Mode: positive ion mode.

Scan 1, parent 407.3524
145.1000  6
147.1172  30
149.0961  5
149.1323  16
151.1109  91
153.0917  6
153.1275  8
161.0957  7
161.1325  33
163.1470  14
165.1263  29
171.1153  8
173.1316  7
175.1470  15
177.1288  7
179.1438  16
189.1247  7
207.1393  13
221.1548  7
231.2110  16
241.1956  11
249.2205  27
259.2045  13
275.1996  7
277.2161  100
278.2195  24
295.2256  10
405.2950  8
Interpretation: Likely formula C26H46O3 ([M+H]+, ion C26H47O3+). Class: Fatty Acyls. (p = 0.98). tR 5.5 min.
Assigned peaks: 295.2256: C18H31O3+ loss of C8H16; 249.2205: C17H29O+ loss of C9H18O2; 231.2110: C17H27+ loss of C9H20O3; 173.1316: C13H17+; 161.0957: C11H13O+; 153.0917: C9H13O2+; 149.0961: C10H13O+

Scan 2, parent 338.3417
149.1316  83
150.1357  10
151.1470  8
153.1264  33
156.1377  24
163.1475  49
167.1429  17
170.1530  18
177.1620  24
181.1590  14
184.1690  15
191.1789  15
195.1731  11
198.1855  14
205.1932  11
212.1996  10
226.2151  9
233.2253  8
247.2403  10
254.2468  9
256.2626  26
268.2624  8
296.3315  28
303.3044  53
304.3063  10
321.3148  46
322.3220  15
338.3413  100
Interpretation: The ion is C22H44NO+. (p = 1.00). tR 5.6 min.
Assigned peaks: 338.3413: C22H44NO+ (precursor); 321.3148: C22H41O+ loss of NH3; 303.3044: C22H39+ loss of H2O + NH3; 296.3315: C20H42N+ loss of C2H2O; 268.2624: C17H34NO+ loss of C5H10; 256.2626: C16H34NO+ loss of C6H10; 254.2468: C16H32NO+ loss of C6H12; 226.2151: C14H28NO+ loss of C8H16; 212.1996: C13H26NO+ loss of C9H18; 198.1855: C12H24NO+ loss of C10H20; 195.1731: C13H23O+ loss of C9H21N; 184.1690: C11H22NO+ loss of C11H22; 181.1590: C12H21O+ loss of C10H23N; 170.1530: C10H20NO+ loss of C12H24; 167.1429: C11H19O+ loss of C11H25N; 156.1377: C9H18NO+ loss of C13H26; 151.1470: C11H19+ loss of C11H25NO

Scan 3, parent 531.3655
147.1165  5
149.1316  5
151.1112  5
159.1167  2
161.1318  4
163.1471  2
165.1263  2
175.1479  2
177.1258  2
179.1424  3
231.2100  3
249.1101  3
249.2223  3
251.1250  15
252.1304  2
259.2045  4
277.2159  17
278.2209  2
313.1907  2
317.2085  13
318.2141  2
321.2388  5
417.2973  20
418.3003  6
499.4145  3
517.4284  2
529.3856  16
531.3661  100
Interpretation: Likely formula C30H52O6 ([M+Na]+, ion C30H52NaO6+). (p = 0.93). tR 5.9 min.
Assigned peaks: 531.3661: C30H52NaO6+ (precursor); 321.2388: C18H34NaO3+; 317.2085: C18H30NaO3+; 259.2045: C18H27O+; 251.1250: C12H20NaO4+; 249.1101: C12H18NaO4+; 231.2100: C17H27+; 179.1424: C12H19O+

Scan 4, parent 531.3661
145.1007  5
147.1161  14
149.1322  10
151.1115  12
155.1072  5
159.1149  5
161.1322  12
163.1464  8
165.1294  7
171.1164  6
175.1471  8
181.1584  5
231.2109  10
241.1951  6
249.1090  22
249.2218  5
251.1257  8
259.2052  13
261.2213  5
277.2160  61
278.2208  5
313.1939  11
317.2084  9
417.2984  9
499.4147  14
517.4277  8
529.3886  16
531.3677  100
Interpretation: Likely formula C30H52O6 ([M+Na]+, ion C30H52NaO6+). (p = 0.93). tR 5.9 min.
Assigned peaks: 531.3677: C30H52NaO6+ (precursor); 317.2084: C18H30NaO3+; 261.2213: C18H29O+; 259.2052: C18H27O+; 251.1257: C12H20NaO4+; 249.2218: C17H29O+; 249.1090: C12H18NaO4+; 241.1951: C18H25+; 231.2109: C17H27+; 181.1584: C12H21O+; 171.1164: C13H15+; 155.1072: C9H15O2+

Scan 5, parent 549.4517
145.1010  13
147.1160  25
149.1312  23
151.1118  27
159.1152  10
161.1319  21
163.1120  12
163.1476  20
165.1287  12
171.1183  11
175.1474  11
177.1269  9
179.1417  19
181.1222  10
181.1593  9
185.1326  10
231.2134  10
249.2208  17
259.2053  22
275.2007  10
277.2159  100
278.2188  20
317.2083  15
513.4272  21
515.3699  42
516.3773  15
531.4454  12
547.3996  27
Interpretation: Likely formula C34H60O5 ([M+H]+, ion C34H61O5+). (p = 0.94). tR 5.9 min.
Assigned peaks: 513.4272: C34H57O3+ loss of 2 H2O; 275.2007: C18H27O2+; 259.2053: C18H27O+; 249.2208: C17H29O+; 185.1326: C14H17+; 181.1593: C12H21O+; 181.1222: C11H17O2+; 177.1269: C12H17O+

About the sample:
MS platform: maXis
Preparation in this study: Chemically synthesized acyl ester mixtures; LC-MS/MS on Bruker maXis HD Q-ToF, Kinetex polar C18 column, water/acetonitrile with 0.1% formic acid gradient, positive mode.
Run details: material: synthetic acyl ester mixture with fatty acid C18:2; run type: standard; method: LC-MS/MS, maXis Q-ToF, positive mode
Title: Synthetic mixtures of acyl esters
Tags: acyl esters, lipid
MassIVE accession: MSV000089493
